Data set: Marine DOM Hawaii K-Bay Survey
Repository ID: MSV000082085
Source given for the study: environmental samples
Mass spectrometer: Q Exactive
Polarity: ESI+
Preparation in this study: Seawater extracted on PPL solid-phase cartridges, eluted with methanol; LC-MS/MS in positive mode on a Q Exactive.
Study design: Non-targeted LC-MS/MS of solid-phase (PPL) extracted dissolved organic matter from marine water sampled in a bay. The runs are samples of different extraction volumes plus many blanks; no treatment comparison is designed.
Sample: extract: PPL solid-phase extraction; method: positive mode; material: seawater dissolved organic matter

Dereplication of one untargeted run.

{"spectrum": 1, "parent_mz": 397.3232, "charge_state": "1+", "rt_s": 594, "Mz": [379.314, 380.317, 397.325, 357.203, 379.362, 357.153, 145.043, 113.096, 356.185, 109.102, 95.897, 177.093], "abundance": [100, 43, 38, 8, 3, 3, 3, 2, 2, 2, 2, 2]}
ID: Unknown.

{"spectrum": 2, "parent_mz": 170.0961, "charge_state": "1+", "rt_s": 595, "Mz": [170.096, 92.050, 89.071, 93.057, 100.112, 83.086, 88.953, 130.159, 94.061, 153.070, 148.018, 143.085, 97.008], "abundance": [100, 10, 9, 8, 3, 2, 1, 1, 1, 1, 1, 1, 1], "assignment": ["precursor", "C6H6N+ (loss of C6H6)", "", "C6H7N+•", "", "", "", "", "", "C12H9+ (loss of NH3)", "", "C11H11+ (loss of HCN)", ""]}
ID: Ion formula C12H12N+; adduct and structure open. Class: Benzene and substituted derivatives. Confidence 0.99.

{"spectrum": 3, "parent_mz": 338.2894, "charge_state": "1+", "rt_s": 601, "Mz": [89.060, 133.086, 321.263, 195.123, 85.101, 322.267, 177.112, 107.070, 151.097, 90.063, 196.126, 113.060, 215.201, 212.237, 134.089, 91.054, 171.174, 283.146], "abundance": [100, 45, 41, 36, 19, 12, 10, 7, 6, 5, 5, 4, 4, 4, 4, 3, 2, 2], "assignment": ["", "", "C17H37O5+ (loss of NH3)", "C8H19O5+", "C6H13+", "", "", "C4H11O3+", "C6H15O4+", "", "", "C6H9O2+", "", "C14H30N+", "", "", "", ""]}
ID: Ion C17H40NO5+, likely [M+NH4]+ of C17H36O5; structure open. Class: Organooxygen compounds. Confidence 0.99.
Possible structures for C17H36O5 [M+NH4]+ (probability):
- 2-[2-[2-(2-nonoxyethoxy)ethoxy]ethoxy]ethanol, CCCCCCCCCOCCOCCOCCOCCO, p=0.34
- 2-[2-[2-[2-(7-methyloctoxy)ethoxy]ethoxy]ethoxy]ethanol, CC(C)CCCCCCOCCOCCOCCOCCO, p=0.06
- something else, p=0.60

{"spectrum": 4, "parent_mz": 321.2625, "charge_state": "1+", "rt_s": 601, "Mz": [89.060, 133.086, 321.264, 195.122, 85.101, 184.889, 107.070, 151.097, 90.063, 177.112, 253.158, 185.889, 196.126, 107.085], "abundance": [100, 38, 32, 21, 19, 19, 7, 5, 5, 3, 3, 2, 2, 2], "assignment": ["", "", "precursor", "C8H19O5+", "C6H13+", "", "C4H11O3+", "C6H15O4+", "", "", "", "", "", ""]}
ID: Ion C17H37O5+, likely [M+H]+ of C17H36O5; structure open. Class: Organooxygen compounds. Confidence 0.98.
Possible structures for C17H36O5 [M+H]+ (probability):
- 2-[2-[2-(2-nonoxyethoxy)ethoxy]ethoxy]ethanol, CCCCCCCCCOCCOCCOCCOCCO, p=0.49
- 2-[2-[2-[2-(7-methyloctoxy)ethoxy]ethoxy]ethoxy]ethanol, CC(C)CCCCCCOCCOCCOCCOCCO, p=0.04
- 2-[2-[2-[2-(2-methyloctoxy)ethoxy]ethoxy]ethoxy]ethanol, CCCCCCC(C)COCCOCCOCCOCCO, p=0.04
- 2-[2-[2-[2-(3-methyloctoxy)ethoxy]ethoxy]ethoxy]ethanol, CCCCCC(C)CCOCCOCCOCCOCCO, p=0.04
- 2-[2-[2-[2-(6-methyloctoxy)ethoxy]ethoxy]ethoxy]ethanol, CCC(C)CCCCCOCCOCCOCCOCCO, p=0.03
- something else, p=0.36

{"spectrum": 5, "parent_mz": 291.1943, "charge_state": "1+", "rt_s": 607, "Mz": [249.185, 291.195, 250.188, 233.154, 251.126], "abundance": [100, 42, 25, 3, 2], "assignment": ["C16H25O2+ (loss of C2H2O)", "precursor", "", "", ""]}
ID: Ion formula C18H27O3+; adduct and structure open. Confidence 0.98.

{"spectrum": 6, "parent_mz": 315.1951, "charge_state": "1+", "rt_s": 609, "Mz": [187.112, 315.195, 188.115, 134.118, 298.274, 116.107, 199.112, 269.189, 213.127, 98.096, 227.144, 147.080, 145.065, 171.080, 209.133, 297.185, 270.194, 109.101], "abundance": [100, 61, 17, 11, 9, 8, 7, 7, 6, 6, 5, 5, 3, 3, 3, 3, 2, 2], "assignment": ["C13H15O+", "precursor", "", "", "", "", "C14H15O+", "C19H25O+ (loss of CH2O2)", "C15H17O+", "", "C16H19O+ (loss of C4H8O2)", "C10H11O+", "C10H9O+", "C12H11O+", "C16H17+", "", "", ""]}
ID: [M+H]+ of 1,4a-dimethyl-9-oxo-7-propan-2-yl-3,4,10,10a-tetrahydro-2H-phenanthrene-1-carboxylic acid (C20H26O3); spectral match. CC(C)c1ccc2c(c1)C(=O)CC1C(C)(C(=O)O)CCCC21C

{"spectrum": 7, "parent_mz": 279.1007, "charge_state": "1+", "rt_s": 615, "Mz": [223.075, 251.070, 167.086, 195.080, 224.079, 233.060, 252.073, 196.084, 179.085, 168.089, 178.078, 177.070, 234.063, 205.062, 165.070, 145.029, 149.024, 279.098, 105.033], "abundance": [100, 58, 54, 52, 21, 16, 14, 9, 9, 8, 7, 6, 5, 5, 3, 3, 2, 2, 2], "assignment": ["C15H11O2+ (loss of C3H4O)", "C16H11O3+ (loss of C2H4)", "C13H11+", "C14H11O+ (loss of C4H4O2)", "", "C16H9O2+ (loss of C2H6O)", "", "", "C14H11+", "", "", "C14H9+", "", "", "", "", "", "", ""]}
ID: Ion C18H15O3+, likely [M+H]+ of C18H14O3; structure open. Confidence 0.97.
Possible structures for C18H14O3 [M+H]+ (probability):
- 2-ethoxy-3-phenylnaphthalene-1,4-dione, CCOC1=C(c2ccccc2)C(=O)c2ccccc2C1=O, p=0.34
- 2-ethoxy-6-phenylnaphthalene-1,4-dione, CCOC1=CC(=O)c2cc(-c3ccccc3)ccc2C1=O, p=0.12
- 2-(4-ethoxyphenyl)naphthalene-1,4-dione, CCOc1ccc(C2=CC(=O)c3ccccc3C2=O)cc1, p=0.05
- 2-ethoxy-5-phenylnaphthalene-1,4-dione, CCOC1=CC(=O)c2c(cccc2-c2ccccc2)C1=O, p=0.03
- something else, p=0.46

{"spectrum": 8, "parent_mz": 296.2574, "charge_state": "1+", "rt_s": 618, "Mz": [279.231, 153.127, 81.070, 95.086, 121.101, 141.127, 109.101, 135.117, 93.070, 261.221, 280.235, 107.086, 83.086, 296.259, 243.211, 123.117, 233.227, 183.138, 149.133, 79.054, 97.101, 137.132, 251.237, 97.065, 233.155, 262.224, 149.096, 111.080, 151.148, 135.080, 139.112, 119.086, 170.117, 133.101, 191.142, 219.211], "abundance": [100, 64, 55, 53, 47, 43, 38, 37, 34, 33, 33, 32, 28, 27, 21, 21, 19, 18, 17, 16, 14, 13, 12, 11, 10, 10, 10, 10, 9, 9, 9, 9, 9, 9, 8, 8], "assignment": ["C18H31O2+ (loss of NH3)", "C10H17O+", "C6H9+", "C7H11+", "C9H13+", "C9H17O+", "C8H13+", "C10H15+", "C7H9+", "C18H29O+ (loss of H2O + NH3)", "", "C8H11+", "C6H11+", "precursor", "C18H27+ (loss of 2 H2O + NH3)", "C9H15+", "C17H29+ (loss of CH5NO2)", "C11H19O2+", "C11H17+", "C6H7+", "C7H13+", "C10H17+", "C17H31O+ (loss of CH3NO)", "C6H9O+", "", "", "C10H13O+", "C7H11O+", "C11H19+", "C9H11O+", "C9H15O+", "C9H11+", "C9H16NO2+", "C10H13+", "", "C16H27+ (loss of C2H7NO2)"]}
ID: Ion formula C18H34NO2+; adduct and structure open. Confidence 1.00.
